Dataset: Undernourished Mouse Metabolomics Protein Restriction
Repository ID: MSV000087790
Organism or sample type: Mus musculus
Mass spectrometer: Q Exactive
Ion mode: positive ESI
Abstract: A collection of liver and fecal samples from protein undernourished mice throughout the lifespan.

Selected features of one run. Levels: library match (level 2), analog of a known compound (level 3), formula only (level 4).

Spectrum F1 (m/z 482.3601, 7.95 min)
[60.0809,107] (C3H10N+)
[71.0729,35]
[86.0963,267] (C5H12N+)
[104.1069,999] (C5H14NO+)
[124.9998,154] (C2H6O4P+)
[184.0732,141] (C5H15NO4P+)
[482.3594,277] (C24H53NO6P+ (precursor))
Which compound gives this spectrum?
LPC O-16:0, C24H52NO6P, [M+H]+ (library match).

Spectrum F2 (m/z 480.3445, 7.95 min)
[60.0809,137] (C3H10N+)
[71.0729,103]
[86.0963,689] (C5H12N+)
[98.9841,56] (H4O4P+)
[104.1068,764] (C5H14NO+)
[124.9997,477] (C2H6O4P+)
[181.0257,119] (C5H10O5P+)
[184.0732,276] (C5H15NO4P+)
[240.0990,68] (C8H19NO5P+)
[480.3440,999] (C24H51NO6P+ (precursor))
Annotation?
Ion formula C24H51NO6P+; adduct and structure open. Confidence 1.00.

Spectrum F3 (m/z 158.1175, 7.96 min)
[56.0497,397] (C3H6N+)
[69.0698,215] (C5H9+ (loss of C3H7NO2))
[70.0651,84] (C4H8N+ (loss of C4H8O2))
[86.0963,446] (C5H12N+ (loss of C3H4O2))
[102.0549,226] (C4H8NO2+ (loss of C4H8))
[112.1120,999] (C7H14N+ (loss of CH2O2))
[130.1227,68] (C7H16NO+ (loss of CO))
[158.1174,178] (C8H16NO2+ (precursor))
What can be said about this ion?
C8H16NO2+; most likely C8H15NO2 as [M+H]+. No structure assigned. Confidence 0.87.
Candidates for C8H15NO2 [M+H]+, with the chance of each: 2-(ethenylamino)-4-methylpentanoic acid, C=CNC(CC(C)C)C(=O)O 0.13; 2-methyl-4-(2-methylpropyl)-1,3-oxazolidin-5-one, CC(C)CC1NC(C)OC1=O 0.04; not listed 0.83

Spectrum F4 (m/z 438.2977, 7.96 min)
[55.0544,108]
[56.0497,56]
[57.0701,84]
[67.0543,62]
[69.0699,90]
[71.0854,63]
[81.0697,80] (C6H9+)
[83.0854,85] (C6H11+)
[84.0808,236] (C5H10N+)
[97.1010,45] (C7H13+)
[98.9841,77] (H4O4P+)
[155.0102,102] (C3H8O5P+)
[266.2837,999] (C18H36N+)
[284.2946,552] (C18H38NO+)
[364.2594,70] (C18H39NO4P+ (loss of C3H6O2))
[420.2867,340] (C21H43NO5P+ (loss of H2O))
[438.2971,706] (C21H45NO6P+ (precursor))
What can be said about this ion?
LPE O-16:1, C21H44NO6P, [M+H]+ (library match).

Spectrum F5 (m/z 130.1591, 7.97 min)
[55.0545,33] (C4H7+ (loss of C4H13N))
[57.0701,72] (C4H9+ (loss of C4H11N))
[59.0606,57]
[70.0652,28]
[72.0443,32]
[72.0807,252] (C4H10N+ (loss of C4H10))
[74.0236,81]
[74.0964,76] (C4H12N+ (loss of C4H8))
[77.9987,73]
[84.0807,48]
[85.0760,66]
[86.0963,19]
[87.0040,253]
[87.0917,54]
[88.1120,505] (C5H14N+ (loss of C3H6))
[96.0092,23]
[113.0710,55]
[113.1071,32]
[113.9637,57]
[130.1590,999] (C8H20N+ (precursor))
Which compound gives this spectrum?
Ion formula C8H20N+; adduct and structure open. Confidence 1.00.

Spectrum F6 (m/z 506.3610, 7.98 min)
[60.0809,159] (C3H10N+)
[71.0729,114]
[86.0963,692] (C5H12N+)
[98.9841,66] (H4O4P+)
[104.1069,822] (C5H14NO+)
[124.9997,447] (C2H6O4P+)
[181.0257,93] (C5H10O5P+)
[184.0731,249] (C5H15NO4P+)
[240.0989,67] (C8H19NO5P+)
[506.3598,999] (C26H53NO6P+ (precursor))
What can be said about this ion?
C26H53NO6P+; most likely C26H52NO6P as [M+H]+. No structure assigned. Confidence 0.94.

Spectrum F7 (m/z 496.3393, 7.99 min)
[57.0699,62] (C4H9+)
[60.0809,135] (C3H10N+)
[71.0728,40]
[71.0855,30]
[81.0697,39]
[86.0963,530] (C5H12N+)
[93.0697,33]
[95.0853,41] (C7H11+)
[98.9841,31]
[104.1069,940] (C5H14NO+)
[107.0854,36]
[124.9998,227] (C2H6O4P+)
[145.1010,34]
[184.0732,999] (C5H15NO4P+)
[461.3614,36]
[478.3288,76] (C24H49NO6P+ (loss of H2O))
[496.3386,312] (C24H51NO7P+ (precursor))
What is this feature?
Fragments are those of a lysophosphatidylcholine. Mass fits LPC 16:0, C24H50NO7P, as [M+H]+.

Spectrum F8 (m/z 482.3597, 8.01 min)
[60.0809,81] (C3H10N+)
[86.0963,255] (C5H12N+)
[104.1069,999] (C5H14NO+)
[124.9997,140] (C2H6O4P+)
[184.0730,144] (C5H15NO4P+)
[482.3590,299] (C24H53NO6P+ (precursor))
Identity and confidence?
C24H52NO6P, seen as [M+H]+: LPC O-16:0. The spectrum gives chain length, not branching or attachment site.

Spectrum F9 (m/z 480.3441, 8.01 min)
[55.0544,22] (C4H7+)
[57.0700,21] (C4H9+)
[58.0652,24] (C3H8N+)
[60.0809,57] (C3H10N+)
[69.0698,21] (C5H9+)
[71.0728,25]
[81.0697,35] (C6H9+)
[83.0854,23] (C6H11+)
[86.0963,298] (C5H12N+)
[93.0697,26] (C7H9+)
[95.0854,29] (C7H11+)
[97.1009,19] (C7H13+)
[98.9841,31] (H4O4P+)
[104.1068,473] (C5H14NO+)
[124.9996,186] (C2H6O4P+)
[165.0909,232] (C10H13O2+)
[181.0261,52] (C5H10O5P+)
[184.0729,149] (C5H15NO4P+)
[205.1217,22] (C13H17O2+)
[240.0997,55] (C8H19NO5P+)
[339.2886,105] (C21H39O3+)
[480.3441,999] (C24H51NO6P+ (precursor))
What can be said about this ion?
C24H51NO6P+; most likely C24H50NO6P as [M+H]+. No structure assigned. Likely class: Glycerophospholipids. Confidence 0.96.

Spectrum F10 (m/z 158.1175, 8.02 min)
[56.0497,413] (C3H6N+)
[69.0698,210] (C5H9+ (loss of C3H7NO2))
[70.0651,87] (C4H8N+ (loss of C4H8O2))
[86.0963,439] (C5H12N+ (loss of C3H4O2))
[102.0548,236] (C4H8NO2+ (loss of C4H8))
[112.1119,999] (C7H14N+ (loss of CH2O2))
[130.1225,78] (C7H16NO+ (loss of CO))
[158.1172,141] (C8H16NO2+ (precursor))
Which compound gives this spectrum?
C8H16NO2+; most likely C8H15NO2 as [M+H]+. No structure assigned. Confidence 0.87.
Candidates for C8H15NO2 [M+H]+, with the chance of each: 2-(ethenylamino)-4-methylpentanoic acid, C=CNC(CC(C)C)C(=O)O 0.13; 2-methyl-4-(2-methylpropyl)-1,3-oxazolidin-5-one, CC(C)CC1NC(C)OC1=O 0.04; not listed 0.83

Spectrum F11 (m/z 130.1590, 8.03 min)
[57.0701,66] (C4H9+ (loss of C4H11N))
[74.0236,43]
[74.0964,68] (C4H12N+ (loss of C4H8))
[77.9987,80]
[84.0806,34]
[86.0963,20] (C5H12N+ (loss of C3H8))
[87.0040,327]
[88.1120,481] (C5H14N+ (loss of C3H6))
[96.0093,21]
[113.9636,70]
[130.1590,999] (C8H20N+ (precursor))
What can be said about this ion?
Ion formula C8H20N+; adduct and structure open. Confidence 1.00.

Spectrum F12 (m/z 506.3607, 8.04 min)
[60.0809,166] (C3H10N+)
[71.0729,97]
[86.0963,749] (C5H12N+)
[98.9841,68] (H4O4P+)
[104.1069,939] (C5H14NO+)
[124.9998,522] (C2H6O4P+)
[181.0259,126] (C5H10O5P+)
[184.0732,318] (C5H15NO4P+)
[240.0990,72] (C8H19NO5P+)
[506.3598,999] (C26H53NO6P+ (precursor))
Which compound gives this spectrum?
C26H53NO6P+; most likely C26H52NO6P as [M+H]+. No structure assigned. Confidence 0.94.

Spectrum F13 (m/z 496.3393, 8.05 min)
[60.0809,160] (C3H10N+)
[71.0728,48]
[86.0963,455] (C5H12N+)
[98.9838,44] (H4O4P+)
[104.1069,999] (C5H14NO+)
[124.9998,213] (C2H6O4P+)
[184.0732,668] (C5H15NO4P+)
[478.3281,47] (C24H49NO6P+ (loss of H2O))
[496.3410,159] (C24H51NO7P+ (precursor))
What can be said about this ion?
LPC 16:0, C24H50NO7P, [M+H]+; lysophosphatidylcholine by its class-specific fragments.

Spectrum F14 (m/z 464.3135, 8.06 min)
[55.0545,146]
[56.0496,87]
[58.0653,88]
[67.0543,177]
[69.0699,154]
[70.0650,82] (C4H8N+)
[79.0540,79] (C6H7+)
[81.0698,233] (C6H9+)
[82.0650,73] (C5H8N+)
[84.0807,258] (C5H10N+)
[95.0853,183] (C7H11+)
[98.9841,136] (H4O4P+)
[109.1011,99] (C8H13+)
[155.0100,76] (C3H8O5P+)
[165.0907,172]
[166.0944,82]
[173.0208,92] (C3H10O6P+)
[292.2992,816] (C20H38N+)
[310.3102,584] (C20H40NO+)
[390.2746,142]
[446.3021,515] (C23H45NO5P+ (loss of H2O))
[464.3131,999] (C23H47NO6P+ (precursor))
Identity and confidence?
C23H46NO6P, [M+H]+: LPE O-18:2 or an isomer (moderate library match).

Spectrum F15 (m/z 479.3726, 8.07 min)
[55.0545,63] (C4H7+)
[67.0543,86] (C5H7+)
[69.0699,85] (C5H9+)
[81.0698,199] (C6H9+)
[83.0854,40] (C6H11+)
[93.0695,31]
[95.0855,159] (C7H11+)
[107.0854,38]
[109.1011,120] (C8H13+)
[119.0858,37]
[123.1168,61] (C9H15+)
[137.0960,85] (C9H13O+)
[149.0961,116] (C10H13O+)
[163.1116,94] (C11H15O+)
[165.0909,999] (C10H13O2+)
[175.1117,32]
[177.0911,64] (C11H13O2+)
[191.1066,50] (C12H15O2+)
[205.1224,113] (C13H17O2+)
[425.3400,63] (C29H45O2+ (loss of 3 H2O))
[443.3512,293] (C29H47O3+ (loss of 2 H2O))
Identity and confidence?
Ion formula C29H51O5+; adduct and structure open. Confidence 1.00.

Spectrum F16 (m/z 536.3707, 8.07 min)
[60.0809,182] (C3H10N+)
[71.0729,61]
[86.0963,549] (C5H12N+)
[104.1069,999] (C5H14NO+)
[124.9997,282] (C2H6O4P+)
[184.0732,864] (C5H15NO4P+)
[518.3609,72] (C27H53NO6P+ (loss of H2O))
[536.3705,337] (C27H55NO7P+ (precursor))
Best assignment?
Fragments are those of a lysophosphatidylcholine. Mass fits LPC 19:1, C27H54NO7P, as [M+H]+.

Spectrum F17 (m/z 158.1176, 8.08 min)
[56.0497,446] (C3H6N+)
[69.0699,229] (C5H9+ (loss of C3H7NO2))
[70.0651,87] (C4H8N+ (loss of C4H8O2))
[86.0963,467] (C5H12N+ (loss of C3H4O2))
[102.0549,233] (C4H8NO2+ (loss of C4H8))
[102.0913,36]
[112.1120,999] (C7H14N+ (loss of CH2O2))
[130.1226,67] (C7H16NO+ (loss of CO))
[158.1174,165] (C8H16NO2+ (precursor))
Annotation?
C8H16NO2+; most likely C8H15NO2 as [M+H]+. No structure assigned. Confidence 0.87.
Candidates for C8H15NO2 [M+H]+, with the chance of each: 2-(ethenylamino)-4-methylpentanoic acid, C=CNC(CC(C)C)C(=O)O 0.13; 2-methyl-4-(2-methylpropyl)-1,3-oxazolidin-5-one, CC(C)CC1NC(C)OC1=O 0.04; not listed 0.83

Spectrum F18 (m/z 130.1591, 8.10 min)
[57.0700,62] (C4H9+ (loss of C4H11N))
[72.0807,85] (C4H10N+ (loss of C4H10))
[74.0235,42]
[74.0963,79] (C4H12N+ (loss of C4H8))
[77.9987,140]
[84.0807,39]
[85.0759,20]
[86.0061,25]
[86.0963,21] (C5H12N+ (loss of C3H8))
[87.0040,480]
[87.0915,17]
[88.1120,512] (C5H14N+ (loss of C3H6))
[96.0095,27]
[113.0708,25]
[113.9636,93]
[130.1590,999] (C8H20N+ (precursor))
Which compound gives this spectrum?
Ion formula C8H20N+; adduct and structure open. Confidence 1.00.

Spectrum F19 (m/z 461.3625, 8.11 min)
[55.0544,57] (C4H7+)
[57.0701,37]
[67.0542,76] (C5H7+)
[69.0699,73] (C5H9+)
[81.0698,201] (C6H9+)
[95.0854,139] (C7H11+)
[107.0854,40]
[109.1011,117] (C8H13+)
[119.0854,41] (C9H11+)
[123.1167,55] (C9H15+)
[137.0961,81] (C9H13O+)
[149.0960,115] (C10H13O+)
[163.1117,94] (C11H15O+)
[165.0908,999] (C10H13O2+)
[175.1117,32]
[177.0907,70] (C11H13O2+)
[191.1063,50] (C12H15O2+)
[205.1218,89] (C13H17O2+)
[425.3413,36]
[443.3511,169] (C29H47O3+ (loss of H2O))
What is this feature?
Ion formula C29H49O4+; adduct and structure open. Likely class: Prenol lipids. Confidence 1.00.

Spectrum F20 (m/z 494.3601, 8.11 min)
[60.0809,157] (C3H10N+)
[71.0730,102]
[72.0807,95] (C4H10N+)
[86.0963,703] (C5H12N+)
[98.9841,66] (H4O4P+)
[104.1069,848] (C5H14NO+)
[124.9998,453] (C2H6O4P+)
[181.0258,106] (C5H10O5P+)
[184.0731,294] (C5H15NO4P+)
[240.0984,83] (C8H19NO5P+)
[494.3597,999] (C25H53NO6P+ (precursor))
What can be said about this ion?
[M+H]+ of LPC O-17:1, C25H52NO6P. Confidence 0.98.
